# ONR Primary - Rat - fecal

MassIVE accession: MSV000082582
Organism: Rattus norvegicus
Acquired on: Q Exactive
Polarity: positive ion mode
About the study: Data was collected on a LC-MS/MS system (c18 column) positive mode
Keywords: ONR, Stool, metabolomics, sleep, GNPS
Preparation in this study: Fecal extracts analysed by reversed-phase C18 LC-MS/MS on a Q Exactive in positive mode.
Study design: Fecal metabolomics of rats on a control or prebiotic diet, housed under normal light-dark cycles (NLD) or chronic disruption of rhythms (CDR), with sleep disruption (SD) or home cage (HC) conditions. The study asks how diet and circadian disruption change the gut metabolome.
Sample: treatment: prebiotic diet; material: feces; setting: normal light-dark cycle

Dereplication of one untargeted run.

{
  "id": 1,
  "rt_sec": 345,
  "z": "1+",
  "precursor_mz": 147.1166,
  "ions": [[147.1170,100,"C11H15+ precursor"],[145.1013,3],[124.0150,7],[123.9645,38],[120.0889,3],[119.0857,44,"C9H11+"],[106.0732,3],[105.9541,4],[105.0700,70,"C8H9+"],[93.0701,3,"C7H9+"],[91.0543,23,"C7H7+"],[81.0701,4,"C6H9+"],[79.0548,4,"C6H7+"],[69.0702,3],[67.0547,5,"C5H7+"],[64.9277,7],[55.0547,4,"C4H7+"]]
}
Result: The ion is C11H15+.

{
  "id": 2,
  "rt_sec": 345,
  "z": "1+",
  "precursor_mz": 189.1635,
  "ions": [[189.1640,100,"C14H21+ precursor"],[174.1041,1],[171.1166,3],[161.1325,10,"C12H17+"],[156.0936,1],[149.0232,1],[147.1169,15,"C11H15+"],[147.0802,1],[145.1015,2,"C11H13+"],[143.0854,1],[134.1044,1],[133.1013,28,"C10H13+"],[131.0851,1],[121.1013,3,"C9H13+"],[119.0857,13,"C9H11+"],[109.1013,7,"C8H13+"],[107.0857,17,"C8H11+"],[105.0700,11,"C8H9+"],[95.0856,30,"C7H11+"],[93.0700,15,"C7H9+"],[91.0543,4,"C7H7+"],[83.0859,1],[81.0702,17,"C6H9+"],[79.0545,3,"C6H7+"],[69.0702,1,"C5H9+"],[67.0546,2,"C5H7+"]]
}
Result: The ion is C14H21+.

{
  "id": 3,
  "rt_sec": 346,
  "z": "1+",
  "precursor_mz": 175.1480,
  "ions": [[175.1483,100,"C13H19+ precursor"],[157.1011,4],[147.1171,26,"C11H15+"],[145.0994,1],[135.0442,2],[133.1013,33,"C10H13+"],[131.0864,1],[119.0857,30,"C9H11+"],[110.9136,1],[107.0857,6,"C8H11+"],[106.0734,1],[105.0700,24,"C8H9+"],[95.0856,20,"C7H11+"],[93.0701,15,"C7H9+"],[91.0543,9,"C7H7+"],[88.0218,1],[83.0858,1],[82.0733,1],[81.0701,27,"C6H9+"],[79.0544,4,"C6H7+"],[69.0702,1],[67.0546,2,"C5H7+"]]
}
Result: The ion is C13H19+. Possibly formed in the source.

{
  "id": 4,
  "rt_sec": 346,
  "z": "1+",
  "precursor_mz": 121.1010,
  "ions": [[121.1013,100,"C9H13+ precursor"],[119.0848,3],[107.0729,2],[105.0701,24,"C8H9+"],[93.0700,99,"C7H9+"],[92.0577,3],[91.9153,2],[91.9102,3],[91.0545,18,"C7H7+"],[79.0545,55,"C6H7+"],[67.0547,10,"C5H7+"],[55.0548,6,"C4H7+"]]
}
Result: The ion is C9H13+.

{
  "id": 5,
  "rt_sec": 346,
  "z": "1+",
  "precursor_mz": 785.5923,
  "ions": [[358.2832,11],[357.2792,100,"C24H37O2+"],[339.2682,12,"C24H35O+"],[321.2577,6,"C24H33+"],[275.2007,3],[261.1852,3],[247.1689,4,"C16H23O2+"],[243.2109,4],[229.1947,4,"C17H25+"],[221.1535,5,"C14H21O2+"],[215.1798,8,"C16H23+"],[207.1380,2],[203.1791,3],[201.1638,4,"C15H21+"],[195.1383,5,"C12H19O2+"],[189.1639,4],[181.1227,3],[175.1481,5,"C13H19+"],[163.1482,3],[161.1323,5,"C12H17+"],[149.1327,5,"C11H17+"],[147.1169,5,"C11H15+"],[135.1170,6,"C10H15+"],[133.1014,3],[121.1012,4,"C9H13+"],[119.0855,2],[109.1014,3],[107.0856,3],[95.0855,4,"C7H11+"],[93.0700,2],[81.0701,4,"C6H9+"]]
}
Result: The ion is C48H81O8+. Likely class: Steroids and steroid derivatives.
Structure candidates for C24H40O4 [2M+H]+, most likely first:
Deoxycholic acid, CC(CCC(=O)O)C1CCC2C3CCC4CC(O)CCC4(C)C3CC(O)C12C: 0.30
ChenoDeoxyCholic acid, CC(CCC(=O)O)C1CCC2C3C(O)CC4CC(O)CCC4(C)C3CCC12C: 0.13
Hyodeoxycholic acid, CC(CCC(=O)O)C1CCC2C3CC(O)C4CC(O)CCC4(C)C3CCC12C: 0.05
CC(CCC(=O)O)C1CCC2C3CCC4CC(O)CCC4(C)C3C(O)CC12C: 0.04
1beta,3alpha-Dihydroxy-5beta-cholan-24-oic Acid, CC(CCC(=O)O)C1CCC2C3CCC4CC(O)CC(O)C4(C)C3CCC12C: 0.03
something else: 0.45

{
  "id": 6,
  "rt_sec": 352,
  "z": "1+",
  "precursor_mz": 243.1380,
  "ions": [[243.1384,100,"C16H19O2+ precursor"],[225.1281,10,"C16H17O+"],[215.1437,32,"C15H19O+"],[201.1271,7,"C14H17O+"],[199.1120,52,"C14H15O+"],[193.1924,5],[187.1122,6,"C13H15O+"],[186.1040,6,"C13H14O+•"],[173.0951,6],[163.0761,8,"C10H11O2+"],[161.0961,5,"C11H13O+"],[81.0703,7,"C6H9+"],[55.9774,5]]
}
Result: The ion is C16H19O2+.

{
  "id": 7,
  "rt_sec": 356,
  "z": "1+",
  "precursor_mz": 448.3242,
  "ions": [[448.3262,12,"C27H46NO2S+ precursor"],[431.3160,9],[430.3139,54,"C27H44NOS+"],[382.3114,4,"C26H40NO+"],[339.2687,15,"C24H35O+"],[321.2574,10,"C24H33+"],[282.1882,2],[229.1956,2,"C17H25+"],[229.1587,4,"C16H21O+"],[227.1800,4,"C17H23+"],[215.1800,10,"C16H23+"],[211.1487,2,"C16H19+"],[201.1646,4,"C15H21+"],[177.1278,4,"C12H17O+"],[174.0949,9,"C8H16NOS+"],[161.1324,6,"C12H17+"],[159.1173,5,"C12H15+"],[149.1325,5,"C11H17+"],[147.1164,7,"C11H15+"],[145.1012,4,"C11H13+"],[135.1170,7,"C10H15+"],[133.1014,4,"C10H13+"],[121.1014,4,"C9H13+"],[119.0857,5,"C9H11+"],[107.0856,5,"C8H11+"],[92.0530,27,"C3H10NS+"],[81.0702,4,"C6H9+"],[75.0266,100,"C3H7S+"]]
}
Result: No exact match. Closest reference: Met-CDCA, CSCCC(NC(=O)CCC(C)C1CCC2C3C(O)CC4CC(O)CCC4(C)C3CCC12C)C(=O)O ([M+H-H2O]+ 506.3299), shifted by -58.0055 (-C2H2O2). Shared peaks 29, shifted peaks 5. That gives C27H46NO2S+. The link is tentative.

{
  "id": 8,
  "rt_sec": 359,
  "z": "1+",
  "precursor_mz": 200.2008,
  "ions": [[200.2008,100,"C12H26NO+ precursor"],[158.1546,5,"C9H20NO+"],[154.0835,2],[117.9593,22],[102.0918,9,"C5H12NO+"],[100.0759,12,"C5H10NO+"],[90.9768,16],[88.0757,17,"C4H10NO+"],[74.0968,23,"C4H12N+"],[74.0605,5,"C3H8NO+"],[72.0446,2,"C3H6NO+"],[64.9778,4],[57.0707,8,"C4H9+"]]
}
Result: C12H26NO+; most likely C12H25NO as [M+H]+. No structure assigned.
Structure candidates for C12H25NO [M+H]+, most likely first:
N,N-diethyloctanamide, CCCCCCCC(=O)N(CC)CC: 0.34
N-methyl-N-propyloctanamide, CCCCCCCC(=O)N(C)CCC: 0.08
Dodecanamide, CCCCCCCCCCCC(N)=O: 0.03
something else: 0.55

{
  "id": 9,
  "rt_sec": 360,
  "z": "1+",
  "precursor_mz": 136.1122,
  "ions": [[136.1123,100,"C9H14N+ precursor"],[121.0888,3,"C8H11N+•"],[95.0853,2,"C7H11+"],[81.0703,3,"C6H9+"],[54.9472,2]]
}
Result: The ion is C9H14N+.

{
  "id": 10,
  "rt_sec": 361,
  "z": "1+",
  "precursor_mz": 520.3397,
  "ions": [[520.3423,8,"C26H51NO7P+ precursor"],[502.3352,3],[184.0735,100,"C5H15NO4P+"],[124.9998,6,"C2H6O4P+"],[104.1071,81,"C5H14NO+"],[86.0965,22,"C5H12N+"],[60.0813,3]]
}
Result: LPC 18:2, C26H50NO7P, [M+H]+; lysophosphatidylcholine by its class-specific fragments. The chain is known only by its carbons and double bonds.

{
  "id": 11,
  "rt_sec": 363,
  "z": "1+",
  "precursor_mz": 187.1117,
  "ions": [[187.1120,100,"C13H15O+ precursor"],[172.0888,2],[159.1175,17,"C12H15+"],[145.1013,3,"C11H13+"],[145.0650,18,"C10H9O+"],[131.0854,2,"C10H11+"],[122.9645,4],[117.0698,25,"C9H9+"],[111.1470,2],[88.0217,19],[83.0857,2,"C6H11+"],[64.9098,1],[60.9462,1]]
}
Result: The ion is C13H15O+.

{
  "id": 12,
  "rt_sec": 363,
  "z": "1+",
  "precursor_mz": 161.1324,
  "ions": [[161.1328,100,"C12H17+ precursor"],[133.1014,42,"C10H13+"],[125.9595,3],[119.9572,4],[119.0856,52,"C9H11+"],[107.0855,3,"C8H11+"],[105.0701,48,"C8H9+"],[93.0701,8,"C7H9+"],[91.0543,21,"C7H7+"],[86.9924,4],[81.0702,15,"C6H9+"],[79.0544,4,"C6H7+"],[67.0547,3,"C5H7+"],[60.0884,3]]
}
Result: The ion is C12H17+.

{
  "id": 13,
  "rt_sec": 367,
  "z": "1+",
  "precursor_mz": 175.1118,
  "ions": [[175.1120,100,"C12H15O+ precursor"],[160.0892,15,"C11H12O+•"],[151.9405,4],[147.1171,8,"C11H15+"],[119.0858,4,"C9H11+"],[88.0222,4]]
}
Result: The ion is C12H15O+.
Structure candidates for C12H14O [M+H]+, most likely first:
4,5,6,7-tetramethyl-1-benzofuran, Cc1c(C)c(C)c2occc2c1C: 0.06
2,3,4,7-tetramethyl-1-benzofuran, Cc1oc2c(C)ccc(C)c2c1C: 0.06
something else: 0.88

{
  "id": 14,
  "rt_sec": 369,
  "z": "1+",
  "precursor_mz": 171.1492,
  "ions": [[171.1493,100,"C9H19N2O+ precursor"],[148.9773,47],[147.9698,6],[130.9665,16],[125.9611,3],[107.9508,6],[106.9631,4],[90.9479,3],[89.9399,3],[89.0711,89,"C3H9N2O+"],[88.9527,32],[83.0859,15,"C6H11+"],[72.9375,12],[72.0447,61,"C3H6NO+"],[55.0549,3],[51.9573,2]]
}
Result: The ion is C9H19N2O+.
Structure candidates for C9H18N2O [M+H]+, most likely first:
3-Cyclohexyl-1,1-dimethylurea, CN(C)C(=O)NC1CCCCC1: 0.38
something else: 0.62

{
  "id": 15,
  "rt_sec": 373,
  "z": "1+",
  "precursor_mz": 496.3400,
  "ions": [[496.3413,11,"C24H51NO7P+ precursor"],[478.3278,5,"C24H49NO6P+"],[185.0770,3],[184.0736,100,"C5H15NO4P+"],[124.9999,6,"C2H6O4P+"],[105.1104,3],[104.1071,89,"C5H14NO+"],[86.0966,21,"C5H12N+"],[60.0813,5,"C3H10N+"]]
}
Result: Lipid: LPC 16:0 (C24H50NO7P, [M+H]+). The spectrum gives chain length, not branching or attachment site.

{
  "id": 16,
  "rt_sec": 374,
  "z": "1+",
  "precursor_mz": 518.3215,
  "ions": [[459.2464,37],[313.2751,5,"C19H37O3+"],[237.8099,3],[216.1666,3],[146.9819,14,"C2H5NaO4P+"],[140.1391,3],[104.1071,100,"C5H14NO+"],[86.0966,16,"C5H12N+"]]
}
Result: LPC 16:0, C24H50NO7P, [M+Na]+ (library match).

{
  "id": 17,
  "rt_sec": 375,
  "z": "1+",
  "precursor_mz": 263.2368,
  "ions": [[263.2370,100,"C18H31O+ precursor"],[245.2264,59,"C18H29+"],[175.1487,9,"C13H19+"],[163.1483,7,"C12H19+"],[161.1330,12,"C12H17+"],[149.1322,8,"C11H17+"],[149.0949,6],[147.1166,12,"C11H15+"],[137.1330,6,"C10H17+"],[135.1165,8,"C10H15+"],[133.1015,32,"C10H13+"],[123.1170,12,"C9H15+"],[121.1017,20,"C9H13+"],[119.0855,8,"C9H11+"],[109.1013,38,"C8H13+"],[107.0856,9,"C8H11+"],[105.0699,20,"C8H9+"],[103.1390,5],[95.0856,61,"C7H11+"],[93.0698,11,"C7H9+"],[91.0545,10,"C7H7+"],[84.9963,5],[83.0858,11,"C6H11+"],[81.0701,57,"C6H9+"],[78.9915,4],[71.0860,5,"C5H11+"],[69.0703,9,"C5H9+"],[67.0544,37,"C5H7+"],[64.9779,28],[57.0706,7,"C4H9+"]]
}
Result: The ion is C18H31O+.

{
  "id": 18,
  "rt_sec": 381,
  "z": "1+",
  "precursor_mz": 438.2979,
  "ions": [[438.2976,19,"C21H45NO6P+ precursor"],[420.2875,20,"C21H43NO5P+"],[364.2618,6,"C18H39NO4P+"],[285.2993,5],[284.2948,52,"C18H38NO+"],[267.2874,10],[266.2844,100,"C18H36N+"],[155.0105,4,"C3H8O5P+"],[84.0810,9,"C5H10N+"],[55.0548,2]]
}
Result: [M+H]+ of LPE O-16:1, C21H44NO6P; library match, given at the level the spectrum supports.
